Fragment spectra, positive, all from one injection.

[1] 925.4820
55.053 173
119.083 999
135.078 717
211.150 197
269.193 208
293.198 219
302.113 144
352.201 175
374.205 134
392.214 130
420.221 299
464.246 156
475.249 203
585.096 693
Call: No annotation. RT = 25.9 min

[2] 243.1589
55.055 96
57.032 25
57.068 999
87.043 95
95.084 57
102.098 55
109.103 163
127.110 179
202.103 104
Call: Composition C13H23O4+; not identified further. Confidence 0.97. RT = 24.1 min.
Structure candidates for C13H22O4 [M+H]+, most likely first: CCCCCCCC(=O)OCC1COC(=O)C1 (in silico), p=11%; none of these, p=89%
Annotated peaks: m/z 55.055 C4H7+; m/z 57.068 C4H9+; m/z 87.043 C4H7O2+; m/z 95.084 C7H11+; m/z 109.103 C8H13+; m/z 127.110 C8H15O+

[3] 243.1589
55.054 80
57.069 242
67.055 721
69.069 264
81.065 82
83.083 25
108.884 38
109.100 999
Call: Ion C13H23O4+, likely [M+H]+ of C13H22O4; structure open. Confidence 0.94. RT = 23.2 min.
Annotated peaks: m/z 55.054 C4H7+; m/z 57.069 C4H9+; m/z 67.055 C5H7+; m/z 69.069 C5H9+; m/z 109.100 C8H13+

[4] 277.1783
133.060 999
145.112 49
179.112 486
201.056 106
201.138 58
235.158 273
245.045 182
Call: No confident match or formula. RT = 23.9 min

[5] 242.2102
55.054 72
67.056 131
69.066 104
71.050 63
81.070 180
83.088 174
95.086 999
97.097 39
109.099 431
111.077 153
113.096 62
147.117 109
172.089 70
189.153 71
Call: Composition C14H28NO2+; not identified further. Confidence 1.00. RT = 24.7 min.
Annotated peaks: m/z 55.054 C4H7+; m/z 67.056 C5H7+; m/z 71.050 C4H7O+; m/z 81.070 C6H9+; m/z 95.086 C7H11+; m/z 109.099 C8H13+; m/z 113.096 C7H13O+; m/z 147.117 C11H15+

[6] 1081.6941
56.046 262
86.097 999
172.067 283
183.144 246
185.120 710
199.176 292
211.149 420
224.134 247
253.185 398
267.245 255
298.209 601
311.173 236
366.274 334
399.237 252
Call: Unknown. RT = 25.1 min

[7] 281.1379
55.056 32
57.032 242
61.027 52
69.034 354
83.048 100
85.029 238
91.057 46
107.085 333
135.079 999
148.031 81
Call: Composition C15H21O5+; not identified further. Confidence 1.00. RT = 25.5 min.
Structure candidates for C15H22O6 [M+H-H2O]+, most likely first: Cc1ccc(C2OC(CO)C(O)C(C(O)CO)O2)cc1C, p=27%; Cc1ccc(C2OCC(O)C(C(O)C(O)CO)O2)cc1C, p=9%; Cc1ccc(C2OCC(O)C(C(O)C(O)CO)O2)c(C)c1, p=7%; none of these, p=57%
Annotated peaks: m/z 57.032 C3H5O+; m/z 61.027 C2H5O2+; m/z 69.034 C4H5O+; m/z 83.048 C5H7O+; m/z 85.029 C4H5O2+; m/z 107.085 C8H11+; m/z 135.079 C9H11O+

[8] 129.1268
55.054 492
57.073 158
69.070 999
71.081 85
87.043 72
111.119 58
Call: Composition C8H17O+; not identified further. Confidence 0.99. RT = 24.9 min.
Annotated peaks: m/z 55.054 C4H7+; m/z 69.070 C5H9+

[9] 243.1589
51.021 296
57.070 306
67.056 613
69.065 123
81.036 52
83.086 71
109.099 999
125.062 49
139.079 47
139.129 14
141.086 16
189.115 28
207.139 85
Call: Ion C13H23O4+, likely [M+H]+ of C13H22O4; structure open. Confidence 0.91. RT = 23.4 min.
Annotated peaks: m/z 57.070 C4H9+; m/z 67.056 C5H7+; m/z 83.086 C6H11+; m/z 109.099 C8H13+; m/z 207.139 C13H19O2+

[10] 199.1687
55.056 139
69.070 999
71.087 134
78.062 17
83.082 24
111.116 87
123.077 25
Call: Composition C12H23O2+; not identified further. Confidence 1.00. RT = 25.1 min.
Annotated peaks: m/z 69.070 C5H9+; m/z 71.087 C5H11+; m/z 111.116 C8H15+

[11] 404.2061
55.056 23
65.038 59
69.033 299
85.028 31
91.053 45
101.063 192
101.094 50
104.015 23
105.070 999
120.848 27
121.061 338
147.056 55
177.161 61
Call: Ion C22H30NO6+, likely [M+NH4]+ of C22H26O6; structure open. Confidence 0.92. RT = 24.1 min.
Structure candidates for C22H26O6 [M+NH4]+, most likely first: Cc1ccc(C2OC3COC(c4ccc(C)cc4)OC3C(C(O)CO)O2)cc1, p=43%; Cc1ccc(C2OCC(C(O)C(O)C3COC(c4ccc(C)cc4)O3)O2)cc1, p=9%; Cc1ccccc1C1OC2COC(c3ccccc3C)OC2C(C(O)CO)O1, p=4%; Cc1ccc(C2OCC(C3OC(c4ccc(C)cc4)OC3C(O)CO)O2)cc1, p=3%; none of these, p=41%
Annotated peaks: m/z 65.038 C5H5+; m/z 69.033 C4H5O+; m/z 91.053 C7H7+; m/z 101.094 C6H13O+; m/z 105.070 C8H9+

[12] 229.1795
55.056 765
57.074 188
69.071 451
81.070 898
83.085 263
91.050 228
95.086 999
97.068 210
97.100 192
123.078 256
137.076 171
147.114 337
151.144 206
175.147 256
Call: Composition C13H25O3+; not identified further. Confidence 1.00. RT = 26.0 min.
Annotated peaks: m/z 55.056 C4H7+; m/z 69.071 C5H9+; m/z 81.070 C6H9+; m/z 83.085 C6H11+; m/z 95.086 C7H11+; m/z 97.100 C7H13+; m/z 175.147 C13H19+

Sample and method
Organism: Streptomyces sp.
MS platform: 6530A Q-TOF LC/MS
Preparation in this study: Bacterial extracts at 300 ng/uL, 2 uL injection, reverse phase C18 LC, positive electrospray ionization on an Agilent 6530A Q-TOF.
Sample metadata: latitude and longitude as deposited: 26.59 N, 102.03 W
Project: Mexican Actinobacterial Isolates
